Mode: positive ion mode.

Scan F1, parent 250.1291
186.1131 999 C9H16NO3+ (CH2O2 + H2O lost)
232.1184 403 C10H18NO5+ (H2O lost)
168.1025 273 C9H14NO2+ (CH6O4 lost)
131.0580 264
214.1079 239 C10H16NO4+ (2 H2O lost)
196.0967 204 C10H14NO3+ (3 H2O lost)
142.0865 187 C7H12NO2+
84.0823 144 C5H10N+
112.0771 124 C6H10NO+
150.0915 111 C9H12NO+
166.0861 105 C9H12NO2+ (CH8O4 lost)
97.0295 98 C5H5O2+
154.0870 91 C8H12NO2+ (C2H8O4 lost)
178.0884 88 C10H12NO2+ (H8O4 lost)
100.0760 87 C5H10NO+
184.0961 85 C9H14NO3+ (CH6O3 lost)
212.0927 84
114.0921 82 C6H12NO+
101.0594 80 C5H9O2+
202.1098 79 C9H16NO4+ (CH4O2 lost)
126.0914 73 C7H12NO+
204.1215 72 C9H18NO4+ (CH2O2 lost)
87.0327 72
83.0504 68 C5H7O+
230.1041 62
72.0819 56 C4H10N+
128.0719 53 C6H10NO2+
187.1154 53
-> Likely formula C10H19NO6 ([M+H]+, ion C10H20NO6+). Class: Carboxylic acids and derivatives. (p = 0.94). Observed at 16 s.
Chance of each structure for C10H19NO6 [M+H]+: 10% CC(C)C(NCC(=O)C(O)C(O)CO)C(=O)O | 6% CC(C)C(NCC1(O)OCC(O)C1O)C(=O)O (in silico) | 3% CC(C)C(NC(C=O)C(O)C(O)CO)C(=O)O (in silico) | 81% none of these

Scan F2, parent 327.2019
89.0607 999 C4H9O2+ from *CCOCCO
133.0865 376 C6H13O3+ from *CCOCCOCCO
177.1147 190
325.1646 81
211.1468 52
90.0643 51
307.1460 50
-> [M+H]+ of C14H30O8: heptaethylene glycol, OCCOCCOCCOCCOCCOCCOCCO. Class: Organooxygen compounds. (p = 0.98). Observed at 160 s.
Chance of each structure for C14H30O8 [M+H]+: 98% heptaethylene glycol, OCCOCCOCCOCCOCCOCCOCCO | 2% none of these

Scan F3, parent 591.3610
133.0870 999 C6H13O3+
89.0605 850 C4H9O2+
177.1128 372 C8H17O4+
267.1606 211
351.1801 140
134.0902 111
87.0450 109 C4H7O2+
337.1008 73
307.1491 71
291.1251 66
303.0897 58
268.1605 50
221.1400 46 C10H21O5+
589.1919 42
175.0968 40 C8H15O4+
275.1259 39
90.0629 34
117.0921 32 C6H13O2+
347.1395 31
321.1337 31
547.3290 30
293.1471 28
178.1169 28
353.1914 28
279.1215 27
349.1632 27
365.1374 27
309.1571 26
-> C26H54O14, [M+H]+: HO-PEG13-OH or an isomer (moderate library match). OCCOCCOCCOCCOCCOCCOCCOCCOCCOCCOCCOCCOCCO. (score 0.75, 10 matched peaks). Observed at 204 s.

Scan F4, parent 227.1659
151.1123 999 C10H15O+ (C3H8O2 lost)
109.1020 946 C8H13+
123.0820 846 C8H11O+
107.0862 603 C8H11+
133.1022 561 C10H13+ (C3H10O3 lost)
105.0715 418 C8H9+
125.0965 408 C8H13O+
95.0869 386 C7H11+
121.1025 385 C9H13+
93.0705 357 C7H9+
97.0662 357 C6H9O+
109.0660 308 C7H9O+
209.1546 282 C13H21O2+ (H2O lost)
91.0560 257 C7H7+
123.1185 254 C9H15+
149.1334 246 C11H17+ (C2H6O3 lost)
81.0714 204 C6H9+
135.0809 199
169.1228 188 C10H17O2+ (C3H6O lost)
99.0845 183
137.0970 176 C9H13O+ (C4H10O2 lost)
79.0551 175 C6H7+
119.0857 166 C9H11+
111.0811 158 C7H11O+
97.1013 157 C7H13+
99.0444 151 C5H7O2+
131.0865 148 C10H11+ (C3H12O3 lost)
173.1330 144 C13H17+ (3 H2O lost)
-> Likely formula C13H22O3 ([M+H]+, ion C13H23O3+). (p = 0.79). Observed at 207 s.

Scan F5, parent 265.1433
265.1433 999 C15H21O4+ precursor
125.0607 239 C7H9O2+
209.1183 217 C12H17O3+ (C3H4O lost)
149.0955 183 C10H13O+
209.0488 178
227.0613 156
145.0660 132 C10H9O+
145.1023 121 C11H13+
99.0446 118 C5H7O2+
191.1085 116 C12H15O2+ (C3H6O2 lost)
123.0831 113
189.0474 108
249.1517 104
147.0824 98 C10H11O+
245.0713 96
111.0819 95 C7H11O+
173.0610 90
163.1130 82 C11H15O+
119.0854 82 C9H11+
97.0649 79 C6H9O+
171.0328 77
153.0245 68
173.0974 60 C12H13O+ (C3H8O3 lost)
133.1016 57 C10H13+
139.0744 56 C8H11O2+
207.1411 56
95.0477 50 C6H7O+
137.0948 49 C9H13O+
-> Ion formula C15H21O4+; adduct and structure open. (p = 0.94). Observed at 215 s.

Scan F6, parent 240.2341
240.2334 999 C15H30NO+ precursor
183.1759 108 C12H23O+ (C3H7N lost)
95.0869 87 C7H11+
109.1018 71 C8H13+
105.0339 65
85.1023 41 C6H13+
81.0703 28 C6H9+
163.0769 25
165.1645 20 C12H21+ (C3H9NO lost)
97.1019 19 C7H13+
184.1785 17
83.0863 17 C6H11+
71.0854 14 C5H11+
93.0727 14
160.9914 11
-> Ion formula C15H30NO+; adduct and structure open. (p = 1.00). Observed at 308 s.

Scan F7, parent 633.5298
281.2483 999 C18H33O2+
263.2375 599 C18H31O+
245.2270 436 C18H29+
299.2585 410 C18H35O3+
149.0602 372 C9H9O2+
282.2516 199
97.1020 177 C7H13+
155.1437 166 C10H19O+
179.1435 158 C12H19O+
111.1174 146 C8H15+
155.1073 142 C9H15O2+
264.2406 134
165.1276 126 C11H17O+
161.1330 122 C12H17+
193.1593 121 C13H21O+
147.1174 113 C11H15+
253.2530 111 C17H33O+
151.1122 104 C10H15O+
95.0860 100 C7H11+
109.1015 96 C8H13+
123.1174 94 C9H15+
141.1279 93 C9H17O+
83.0863 92 C6H11+
246.2298 89
125.1335 85 C9H17+
133.1015 84 C10H13+
149.1329 79 C11H17+
175.1488 77 C13H19+
-> Ion formula C36H73O8+; adduct and structure open. Class: Fatty Acyls. (p = 0.99). Observed at 362 s.

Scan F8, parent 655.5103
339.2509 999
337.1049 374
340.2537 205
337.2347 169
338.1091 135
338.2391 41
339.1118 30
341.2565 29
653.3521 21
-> Ion formula C36H72NaO8+; adduct and structure open. (p = 0.98). Observed at 370 s.

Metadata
Organism or sample type: Homo sapiens
Acquired on: maXis
Method: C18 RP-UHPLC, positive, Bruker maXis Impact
Material: rectal swab
Clinical group: pregnant
Treatment: after probiotic supplement
Dataset: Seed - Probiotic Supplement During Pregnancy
